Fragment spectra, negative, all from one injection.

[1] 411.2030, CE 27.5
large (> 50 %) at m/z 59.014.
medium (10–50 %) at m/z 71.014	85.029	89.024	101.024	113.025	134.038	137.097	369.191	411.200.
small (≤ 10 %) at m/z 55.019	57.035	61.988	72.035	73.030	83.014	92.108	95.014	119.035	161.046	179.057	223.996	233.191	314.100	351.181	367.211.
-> Ion C21H31O8-, likely [M-H]- of C21H32O8; structure open.
Candidates for C21H32O8 [M-H]-, with the chance of each: 0.29 CC(=O)OCC1OC(OC(C)C=CC2C(C)=CC(=O)CC2(C)C)C(O)C(O)C1O; 0.03 CC(=O)OC1C(OC(C)C=CC2C(C)=CC(=O)CC2(C)C)OC(CO)C(O)C1O (in silico); 0.68 something else
Assigned peaks: 411.200 = C21H31O8- precursor; 369.191 = C19H29O7- loss of C2H2O; 367.211 = C20H31O6- loss of CO2; 351.181 = C19H27O6- loss of C2H4O2; 179.057 = C6H11O6-; 137.097 = C9H13O-; 134.038 = C8H6O2-•; 119.035 = C4H7O4-; 113.025 = C5H5O3-; 101.024 = C4H5O3-; 89.024 = C3H5O3-; 85.029 = C4H5O2-; 83.014 = C4H3O2-; 73.030 = C3H5O2-; 71.014 = C3H3O2-; 59.014 = C2H3O2-

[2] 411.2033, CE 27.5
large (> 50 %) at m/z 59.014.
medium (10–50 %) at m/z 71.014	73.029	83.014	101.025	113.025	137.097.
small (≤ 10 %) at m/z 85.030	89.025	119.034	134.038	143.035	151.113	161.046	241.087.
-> Ion C21H31O8-, likely [M-H]- of C21H32O8; structure open.
Candidates for C21H32O8 [M-H]-, with the chance of each: 0.29 CC(=O)OCC1OC(OC(C)C=CC2C(C)=CC(=O)CC2(C)C)C(O)C(O)C1O; 0.03 CC(=O)OC1C(OC(C)C=CC2C(C)=CC(=O)CC2(C)C)OC(CO)C(O)C1O (in silico); 0.68 something else
Assigned peaks: 137.097 = C9H13O-; 113.025 = C5H5O3-; 101.025 = C4H5O3-; 89.025 = C3H5O3-; 85.030 = C4H5O2-; 83.014 = C4H3O2-; 73.029 = C3H5O2-; 71.014 = C3H3O2-; 59.014 = C2H3O2-

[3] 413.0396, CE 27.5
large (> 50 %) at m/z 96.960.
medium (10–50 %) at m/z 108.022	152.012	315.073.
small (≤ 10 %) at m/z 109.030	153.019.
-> Level 4: C13H17O13S-.
Assigned peaks: 315.073 = C13H15O9- loss of H2O4S; 153.019 = C7H5O4-; 152.012 = C7H4O4-•; 109.030 = C6H5O2-; 108.022 = C6H4O2-•; 96.960 = HO4S-

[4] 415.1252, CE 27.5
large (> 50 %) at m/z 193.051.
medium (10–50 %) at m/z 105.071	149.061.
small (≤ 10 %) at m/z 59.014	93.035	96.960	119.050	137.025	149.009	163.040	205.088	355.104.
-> Best formula C16H20O9 as [M+CH3COO]-; not identified further.
Assigned peaks: 193.051 = C10H9O4-; 149.061 = C9H9O2-; 137.025 = C7H5O3-; 119.050 = C8H7O-; 105.071 = C8H9-; 59.014 = C2H3O2-

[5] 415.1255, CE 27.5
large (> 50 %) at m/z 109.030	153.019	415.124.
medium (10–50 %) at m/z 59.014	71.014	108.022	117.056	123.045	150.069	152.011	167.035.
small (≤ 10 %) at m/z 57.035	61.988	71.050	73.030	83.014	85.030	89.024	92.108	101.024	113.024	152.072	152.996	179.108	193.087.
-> Ion C18H23O11-, likely [M-H]- of C18H24O11; structure open.
Assigned peaks: 415.124 = C18H23O11- precursor; 193.087 = C11H13O3-; 179.108 = C11H15O2-; 167.035 = C8H7O4-; 153.019 = C7H5O4-; 152.011 = C7H4O4-•; 150.069 = C9H10O2-•; 123.045 = C7H7O2-; 117.056 = C5H9O3-; 109.030 = C6H5O2-; 108.022 = C6H4O2-•; 101.024 = C4H5O3-; 89.024 = C3H5O3-; 85.030 = C4H5O2-; 71.050 = C4H7O-; 71.014 = C3H3O2-; 59.014 = C2H3O2-; 57.035 = C3H5O-

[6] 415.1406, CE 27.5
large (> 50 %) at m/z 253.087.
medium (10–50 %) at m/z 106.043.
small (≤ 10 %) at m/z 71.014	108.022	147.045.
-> Best ion formula, uncertain: C22H23O8-.
Assigned peaks: 253.087 = C16H13O3-; 147.045 = C9H7O2-; 106.043 = C7H6O-•

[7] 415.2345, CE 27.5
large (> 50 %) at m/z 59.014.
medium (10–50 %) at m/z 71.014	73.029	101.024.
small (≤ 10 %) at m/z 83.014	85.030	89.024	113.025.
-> Ion C21H35O8-, likely [M-H]- of C21H36O8; structure open.
Assigned peaks: 113.025 = C5H5O3-; 101.024 = C4H5O3-; 89.024 = C3H5O3-; 85.030 = C4H5O2-; 83.014 = C4H3O2-; 73.029 = C3H5O2-; 71.014 = C3H3O2-; 59.014 = C2H3O2-

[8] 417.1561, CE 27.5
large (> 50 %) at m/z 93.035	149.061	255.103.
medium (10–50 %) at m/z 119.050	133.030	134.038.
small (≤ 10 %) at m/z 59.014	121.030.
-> Best ion formula, uncertain: C22H25O8-.
Assigned peaks: 255.103 = C16H15O3-; 149.061 = C9H9O2-; 134.038 = C8H6O2-•; 133.030 = C8H5O2-; 121.030 = C7H5O2-; 119.050 = C8H7O-; 93.035 = C6H5O-

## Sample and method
Study organism: Cercis glabra
MS platform: Q Exactive
Dataset: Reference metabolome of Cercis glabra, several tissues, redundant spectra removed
